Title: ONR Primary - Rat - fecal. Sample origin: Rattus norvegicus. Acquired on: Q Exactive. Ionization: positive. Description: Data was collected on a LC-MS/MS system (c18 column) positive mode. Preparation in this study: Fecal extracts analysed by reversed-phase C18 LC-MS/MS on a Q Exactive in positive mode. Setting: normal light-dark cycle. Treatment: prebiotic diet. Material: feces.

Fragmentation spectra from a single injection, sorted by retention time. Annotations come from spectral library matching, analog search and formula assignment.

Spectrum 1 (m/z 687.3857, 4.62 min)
337.177 404 C20H26NaO3+
338.181 48
355.188 999 C20H28NaO4+
356.192 119
-> Ion formula C40H56NaO8+; adduct and structure open.

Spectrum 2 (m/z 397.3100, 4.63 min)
69.070 144 C5H9+
81.070 397 C6H9+
95.086 366 C7H11+
97.101 145 C7H13+
105.070 153 C8H9+
107.086 153 C8H11+
109.101 363 C8H13+
119.086 130 C9H11+
121.101 317 C9H13+
133.101 289 C10H13+
135.116 157 C10H15+
143.085 141 C11H11+
145.101 296 C11H13+
147.116 129 C11H15+
157.102 157 C12H13+
159.117 397 C12H15+
161.132 315 C12H17+
171.116 130 C13H15+
173.133 278 C13H17+
183.117 282 C14H15+
185.133 564 C14H17+
199.148 125 C15H19+ (loss of C12H22O2)
213.163 169 C16H21+ (loss of C11H20O2)
255.209 171
272.127 149
356.191 141
379.301 324 C27H39O+ (loss of H2O)
397.311 999 precursor
-> Ion formula C27H41O2+; adduct and structure open. Likely class: Steroids and steroid derivatives.

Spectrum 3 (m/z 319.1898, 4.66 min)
55.055 166 C4H7+
69.070 109 C5H9+
93.070 138 C7H9+
97.101 406 C7H13+
107.086 60 C8H11+
109.101 138 C8H13+
121.101 120 C9H13+ (loss of C10H14O4)
125.096 65 C8H13O+ (loss of C11H14O3)
131.086 64 C10H11+ (loss of C9H16O4)
149.096 214 C10H13O+ (loss of C9H14O3)
151.076 59 C9H11O2+ (loss of C10H16O2)
159.117 57 C12H15+ (loss of C7H12O4)
165.091 999 C10H13O2+ (loss of C9H14O2)
177.091 340 C11H13O2+ (loss of C8H14O2)
187.111 52
189.091 135 C12H13O2+ (loss of C7H14O2)
191.107 235 C12H15O2+ (loss of C7H12O2)
203.107 936 C13H15O2+ (loss of C6H12O2)
205.086 51 C12H13O3+ (loss of C7H14O)
205.122 139 C13H17O2+ (loss of C6H10O2)
219.102 146 C13H15O3+ (loss of C6H12O)
255.174 59 C18H23O+ (loss of CH2O2 + H2O)
255.211 154
273.185 118 C18H25O2+ (loss of CH2O2)
273.221 194
301.179 441 C19H25O3+ (loss of H2O)
301.214 94
319.190 235 precursor
-> Ion formula C19H27O4+; adduct and structure open.

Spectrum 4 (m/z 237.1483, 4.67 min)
50.938 12
57.070 18
81.070 25 C6H9+ (loss of C8H12O3)
93.070 32 C7H9+ (loss of C7H12O3)
95.085 93 C7H11+ (loss of C7H10O3)
101.899 14
105.069 16
107.085 27 C8H11+ (loss of C6H10O3)
109.101 34 C8H13+ (loss of C6H8O3)
111.081 21 C7H11O+ (loss of C7H10O2)
121.065 29 C8H9O+ (loss of C6H12O2)
123.080 23 C8H11O+ (loss of C6H10O2)
135.080 180 C9H11O+ (loss of C5H10O2)
149.096 18
159.116 26 C12H15+ (loss of C2H6O3)
163.112 18
173.132 21 C13H17+ (loss of CH2O2 + H2O)
177.127 102 C12H17O+ (loss of C2H4O2)
181.086 252 C10H13O3+ (loss of C4H8)
191.143 71 C13H19O+ (loss of CH2O2)
193.158 93 C13H21O+ (loss of CO2)
194.078 120
195.138 463 C12H19O2+ (loss of C2H2O)
209.153 89 C13H21O2+ (loss of CO)
219.138 84 C14H19O2+ (loss of H2O)
228.159 16
237.148 999 precursor
-> Ion formula C14H21O3+; adduct and structure open.

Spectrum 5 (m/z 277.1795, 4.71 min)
55.055 47 C4H7+
67.055 54 C5H7+
69.070 112 C5H9+
79.055 80 C6H7+ (loss of C11H18O3)
81.070 102 C6H9+ (loss of C11H16O3)
93.070 285 C7H9+ (loss of C10H16O3)
95.086 162 C7H11+ (loss of C10H14O3)
97.065 107 C6H9O+ (loss of C11H16O2)
97.101 40 C7H13+ (loss of C10H12O3)
105.070 51 C8H9+ (loss of C9H16O3)
107.085 203 C8H11+ (loss of C9H14O3)
109.065 281 C7H9O+ (loss of C10H16O2)
109.101 153 C8H13+ (loss of C9H12O3)
111.081 51 C7H11O+ (loss of C10H14O2)
121.101 360 C9H13+ (loss of C8H12O3)
123.081 469 C8H11O+ (loss of C9H14O2)
131.086 81 C10H11+ (loss of C7H14O3)
133.101 119 C10H13+ (loss of C7H12O3)
135.116 185 C10H15+ (loss of C7H10O3)
139.112 51 C9H15O+ (loss of C8H10O2)
147.117 52 C11H15+ (loss of C6H10O3)
149.133 112 C11H17+ (loss of C6H8O3)
161.132 49 C12H17+ (loss of C5H8O3)
173.133 43 C13H17+ (loss of C4H8O3)
213.164 221 C16H21+ (loss of CH2O2 + H2O)
231.174 594 C16H23O+ (loss of CH2O2)
259.172 255
277.180 999 precursor
-> Ion formula C17H25O3+; adduct and structure open.
Candidates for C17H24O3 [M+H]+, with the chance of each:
13-Keto-8(14)-Podocarpen-18-oic acid, CC1(C(=O)O)CCCC2(C)C3CCC(=O)C=C3CCC12 44%
not listed 56%

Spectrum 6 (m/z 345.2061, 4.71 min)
81.070 63 C6H9+
93.070 32 C7H9+
95.085 39 C7H11+
105.070 40 C8H9+
107.086 64 C8H11+
109.101 126 C8H13+
121.101 37 C9H13+
123.117 29 C9H15+
133.101 67 C10H13+
149.096 78 C10H13O+ (loss of C11H16O3)
151.112 53 C10H15O+ (loss of C11H14O3)
159.117 33 C12H15+ (loss of C9H14O4)
165.091 287 C10H13O2+ (loss of C11H16O2)
177.091 75 C11H13O2+ (loss of C10H16O2)
189.091 226 C12H13O2+ (loss of C9H16O2)
189.127 44 C13H17O+ (loss of C8H12O3)
191.107 47 C12H15O2+ (loss of C9H14O2)
203.107 678 C13H15O2+ (loss of C8H14O2)
204.110 41
216.115 40
217.123 78 C14H17O2+ (loss of C7H12O2)
229.122 35 C15H17O2+ (loss of C6H12O2)
231.138 30 C15H19O2+ (loss of C6H10O2)
253.195 39 C19H25+ (loss of C2H4O4)
271.205 52 C19H27O+ (loss of C2H2O3)
327.195 65 C21H27O3+ (loss of H2O)
327.232 42
345.206 999 precursor
-> Ion formula C21H29O4+; adduct and structure open.

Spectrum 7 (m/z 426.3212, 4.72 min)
81.070 62 C6H9+
93.070 36 C7H9+
95.086 50 C7H11+
105.070 44 C8H9+
107.086 62 C8H11+
109.101 59 C8H13+
119.086 47 C9H11+
121.101 35 C9H13+
133.101 50 C10H13+
135.117 33
145.101 54 C11H13+
147.117 42 C11H15+
159.116 48 C12H15+
161.133 33 C12H17+
171.117 33 C13H15+
173.133 38 C13H17+
199.148 43 C15H19+
213.164 52 C16H21+
227.179 36 C17H23+ (loss of C7H21NO5)
241.195 38
245.153 41
261.185 43
337.252 51 C24H33O+ (loss of H11NO4)
355.263 999 C24H35O2+ (loss of H9NO3)
356.266 105
373.274 307 C24H37O3+ (loss of 2 H2O + NH3)
374.277 51
409.274 50
-> cholic acid, C24H40O5, [M+NH4]+, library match (level 2). SMILES CC(CCC(=O)O)C1CCC2C3C(O)CC4CC(O)CCC4(C)C3CC(O)C12C

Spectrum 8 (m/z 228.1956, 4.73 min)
52.028 55
55.055 304 C4H7+ (loss of C9H19NO2)
57.070 75 C4H9+ (loss of C9H17NO2)
67.055 368 C5H7+ (loss of C8H19NO2)
69.070 143 C5H9+ (loss of C8H17NO2)
71.086 63 C5H11+ (loss of C8H15NO2)
81.070 464 C6H9+ (loss of C7H17NO2)
83.086 418 C6H11+ (loss of C7H15NO2)
95.086 999 C7H11+ (loss of C6H15NO2)
97.101 321 C7H13+ (loss of C6H13NO2)
109.101 644 C8H13+ (loss of C5H13NO2)
119.086 142 C9H11+ (loss of C4H15NO2)
133.101 131 C10H13+ (loss of C3H13NO2)
147.080 91
147.116 74 C11H15+ (loss of C2H11NO2)
151.148 71 C11H19+ (loss of C2H7NO2)
163.942 73
171.117 116
175.149 524 C13H19+ (loss of 2 H2O + NH3)
193.158 145 C13H21O+ (loss of H2O + NH3)
198.920 72
219.209 80
228.197 89 precursor
-> Ion formula C13H26NO2+; adduct and structure open.

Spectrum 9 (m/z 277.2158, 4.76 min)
55.055 76 C4H7+
67.055 112 C5H7+
69.070 240 C5H9+
71.086 81 C5H11+
79.054 380 C6H7+ (loss of C12H22O2)
81.070 387 C6H9+ (loss of C12H20O2)
91.054 107 C7H7+ (loss of C11H22O2)
93.070 698 C7H9+ (loss of C11H20O2)
95.086 321 C7H11+ (loss of C11H18O2)
97.065 67 C6H9O+ (loss of C12H20O)
105.070 114 C8H9+ (loss of C10H20O2)
107.086 574 C8H11+ (loss of C10H18O2)
109.065 70 C7H9O+ (loss of C11H20O)
109.101 84 C8H13+ (loss of C10H16O2)
121.101 695 C9H13+ (loss of C9H16O2)
123.080 112 C8H11O+ (loss of C10H18O)
123.116 75 C9H15+ (loss of C9H14O2)
133.101 141 C10H13+ (loss of C8H16O2)
135.117 587 C10H15+ (loss of C8H14O2)
145.101 71 C11H13+ (loss of C7H16O2)
147.117 114 C11H15+ (loss of C7H14O2)
149.132 289 C11H17+ (loss of C7H12O2)
161.133 66 C12H17+ (loss of C6H12O2)
163.149 65 C12H19+ (loss of C6H10O2)
213.164 78 C16H21+ (loss of C2H8O2)
231.176 243
259.170 92
277.216 999 precursor
-> Ion formula C18H29O2+; adduct and structure open.

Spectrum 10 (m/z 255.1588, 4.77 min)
57.070 89 C4H9+ (loss of C10H14O4)
95.086 65 C7H11+ (loss of C7H12O4)
107.085 21
109.101 196 C8H13+ (loss of C6H10O4)
111.080 29
123.117 26
125.096 47 C8H13O+ (loss of C6H10O3)
135.081 49 C9H11O+ (loss of C5H12O3)
137.096 74 C9H13O+ (loss of C5H10O3)
139.075 131 C8H11O2+ (loss of C6H12O2)
149.133 138 C11H17+ (loss of C3H6O4)
151.112 25
151.148 114 C11H19+ (loss of C3H4O4)
153.091 28
167.143 85 C11H19O+ (loss of C3H4O3)
175.148 24
191.143 56 C13H19O+ (loss of CH2O2 + H2O)
193.159 42 C13H21O+ (loss of CH2O3)
195.138 999 C12H19O2+ (loss of C2H4O2)
196.141 67
255.158 91 precursor
-> C14H23O4+; most likely C14H22O4 as [M+H]+. No structure assigned.

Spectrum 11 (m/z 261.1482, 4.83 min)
81.070 51 C6H9+ (loss of C10H12O3)
90.977 48
93.070 57 C7H9+ (loss of C9H12O3)
95.085 98 C7H11+ (loss of C9H10O3)
99.044 132 C5H7O2+ (loss of C11H14O)
105.070 58 C8H9+ (loss of C8H12O3)
133.101 92 C10H13+ (loss of C6H8O3)
135.080 70 C9H11O+ (loss of C7H10O2)
139.139 49
147.080 59 C10H11O+ (loss of C6H10O2)
147.116 71
159.117 118 C12H15+ (loss of C4H6O3)
163.076 222 C10H11O2+ (loss of C6H10O)
173.096 104 C12H13O+ (loss of C4H8O2)
173.132 83 C13H17+ (loss of C3H4O3)
187.112 242 C13H15O+ (loss of C3H6O2)
201.127 295 C14H17O+ (loss of C2H4O2)
215.144 999 C15H19O+ (loss of CH2O2)
215.178 61
243.139 925 C16H19O2+ (loss of H2O)
243.211 91
261.147 528 precursor
-> Ion formula C16H21O3+; adduct and structure open.
Candidates, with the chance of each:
CC(C=Cc1c(C)cc(O)c(C)c1C)=CCC(=O)O as [M+H]+ 11%
C=C1C=C(CCC(C)(O)CCC(=O)O)C(=O)C(C)=C1C as [M+H-H2O]+ 3%
not listed 86%

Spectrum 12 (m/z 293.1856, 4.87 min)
55.055 26
83.086 54 C6H11+
108.081 332 C7H10N+ (loss of C9H15NO3)
126.092 53 C7H12NO+ (loss of C9H13NO2)
150.091 145 C9H12NO+ (loss of C7H13NO2)
151.112 23
168.102 999 C9H14NO2+ (loss of C7H11NO)
169.106 47
275.175 56 C16H23N2O2+ (loss of H2O)
293.184 42 precursor
-> Ion formula C16H25N2O3+; adduct and structure open.

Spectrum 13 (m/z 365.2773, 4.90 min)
67.054 13
95.086 20
126.053 558 C4H9NNaO2+
227.094 15
240.232 358 C15H30NO+ (loss of C4H8NNaO2)
262.214 443 C15H29NNaO+ (loss of C4H9NO2)
263.218 19
301.132 67
307.272 581 C17H36N2NaO+ (loss of C2H2O2)
308.273 50
319.142 29
328.988 18
365.278 999 precursor
-> [M+Na]+ of C19H38N2O3: Lauramidopropyl betaine, CCCCCCCCCCCC(=O)NCCC[N+](C)(C)CC(=O)[O-], or an isomer much like it.
Candidates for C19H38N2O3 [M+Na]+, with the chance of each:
Lauramidopropyl betaine, CCCCCCCCCCCC(=O)NCCC[N+](C)(C)CC(=O)[O-] 94%
not listed 6%

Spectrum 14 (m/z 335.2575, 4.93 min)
67.054 120
81.070 260
93.070 229
95.086 258 C7H11+
105.070 164 C8H9+
107.086 405 C8H11+
109.101 478 C8H13+
119.086 156 C9H11+
121.101 341 C9H13+
123.117 182 C9H15+
131.086 134 C10H11+
133.101 237 C10H13+
135.117 440 C10H15+
145.101 194 C11H13+ (loss of C10H22O3)
147.117 420 C11H15+ (loss of C10H20O3)
149.133 352 C11H17+ (loss of C10H18O3)
157.101 131 C12H13+ (loss of C9H22O3)
159.117 259 C12H15+ (loss of C9H20O3)
161.132 233 C12H17+ (loss of C9H18O3)
171.117 109 C13H15+ (loss of C8H20O3)
173.133 177 C13H17+ (loss of C8H18O3)
175.148 164 C13H19+ (loss of C8H16O3)
187.148 139 C14H19+ (loss of C7H16O3)
255.211 227 C19H27+ (loss of C2H8O3)
281.226 497 C21H29+ (loss of 3 H2O)
299.237 999 C21H31O+ (loss of 2 H2O)
317.248 390 C21H33O2+ (loss of H2O)
335.259 792 precursor
-> Level 3: C21H34O3 | [M+H]+ | 11-Keto-pregnanediol or isomer | CC(O)C1CCC2C3CCC4CC(O)CCC4(C)C3C(=O)CC12C

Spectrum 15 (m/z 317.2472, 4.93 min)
67.055 58 C5H7+
81.070 58 C6H9+
93.070 124 C7H9+
95.086 126 C7H11+
105.070 51 C8H9+
107.085 132 C8H11+
109.101 103 C8H13+
121.101 136 C9H13+ (loss of C12H20O2)
133.101 44 C10H13+ (loss of C11H20O2)
135.117 176 C10H15+ (loss of C11H18O2)
145.101 40 C11H13+ (loss of C10H20O2)
147.117 134 C11H15+ (loss of C10H18O2)
149.096 42 C10H13O+ (loss of C11H20O)
149.133 349 C11H17+ (loss of C10H16O2)
159.117 98 C12H15+ (loss of C9H18O2)
161.133 107 C12H17+ (loss of C9H16O2)
173.132 59 C13H17+ (loss of C8H16O2)
175.148 41 C13H19+ (loss of C8H14O2)
185.132 41 C14H17+ (loss of C7H16O2)
193.122 42 C12H17O2+ (loss of C9H16)
253.195 61 C19H25+ (loss of C2H8O2)
256.858 34
257.224 87
271.206 53 C19H27O+ (loss of C2H6O)
281.226 55 C21H29+ (loss of 2 H2O)
299.202 85
299.238 194 C21H31O+ (loss of H2O)
317.248 999 precursor
-> Ion formula C21H33O2+; adduct and structure open.

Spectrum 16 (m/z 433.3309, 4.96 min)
67.055 84 C5H7+
69.070 69 C5H9+
81.070 464 C6H9+
83.086 70 C6H11+
93.070 191 C7H9+
95.086 820 C7H11+
97.065 72 C6H9O+
107.085 135 C8H11+
109.101 569 C8H13+
119.086 180 C9H11+
121.101 282 C9H13+
123.117 249 C9H15+
133.101 198 C10H13+
135.117 222 C10H15+
145.101 165 C11H13+
147.117 289 C11H15+
157.101 171 C12H13+
159.117 159 C12H15+
161.133 155 C12H17+
163.111 71 C11H15O+
175.112 619 C12H15O+
177.127 78 C12H17O+
229.159 70 C16H21O+
379.301 169 C27H39O+ (loss of 3 H2O)
397.311 328 C27H41O2+ (loss of 2 H2O)
415.321 999 C27H43O3+ (loss of H2O)
416.325 188
433.332 845 precursor
-> Ion formula C27H45O4+; adduct and structure open. Likely class: Steroids and steroid derivatives.

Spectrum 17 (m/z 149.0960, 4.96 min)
79.054 51 C6H7+ (loss of C4H6O)
81.070 12 C6H9+ (loss of C4H4O)
91.054 50 C7H7+ (loss of C3H6O)
93.070 173 C7H9+ (loss of C3H4O)
103.054 5
105.070 92 C8H9+ (loss of C2H4O)
107.085 14 C8H11+ (loss of C2H2O)
119.086 19 C9H11+ (loss of CH2O)
121.028 26
121.065 5
121.101 194 C9H13+ (loss of CO)
123.080 13 C8H11O+ (loss of C2H2)
131.086 5
149.096 999 precursor
-> Ion formula C10H13O+; adduct and structure open.

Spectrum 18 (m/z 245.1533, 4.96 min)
81.070 55 C6H9+ (loss of C10H12O2)
149.096 781 C10H13O+ (loss of C6H8O)
150.100 33
161.096 24
165.092 22
175.112 36
186.104 24
187.112 38
188.119 29
189.127 87 C13H17O+ (loss of C3H4O)
199.148 26
201.127 999 C14H17O+ (loss of C2H4O)
202.131 66
203.143 366 C14H19O+ (loss of C2H2O)
204.147 28
212.120 64
217.158 36
227.143 316 C16H19O+ (loss of H2O)
228.146 28
245.154 864 precursor
-> Ion formula C16H21O2+; adduct and structure open.

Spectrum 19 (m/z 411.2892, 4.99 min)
79.055 50 C6H7+
81.070 189 C6H9+
93.070 82 C7H9+
95.086 234 C7H11+
98.944 47
105.070 75 C8H9+
107.086 233 C8H11+
109.102 205 C8H13+
113.096 209 C7H13O+
119.086 92 C9H11+
121.102 174 C9H13+
133.102 221 C10H13+
135.081 51 C9H11O+
135.117 74 C10H15+
147.117 74 C11H15+
153.089 47
159.117 90 C12H15+
161.133 70 C12H17+
211.149 49 C16H19+
253.158 61 C18H21O+ (loss of C9H18O2)
269.191 67 C19H25O+ (loss of C8H14O2)
271.170 59 C18H23O2+ (loss of C9H16O)
365.282 78
365.822 48
375.269 90 C27H35O+ (loss of 2 H2O)
393.278 544 C27H37O2+ (loss of H2O)
393.321 47
411.289 999 precursor
-> Ion formula C27H39O3+; adduct and structure open.

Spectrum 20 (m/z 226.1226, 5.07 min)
90.977 51
91.054 999 C7H7+ (loss of C8H9NO)
92.058 34
148.076 86 C9H10NO+ (loss of C6H6)
162.008 20
181.101 104 C14H13+ (loss of CH3NO)
226.122 112 precursor
-> Ion formula C15H16NO+; adduct and structure open.
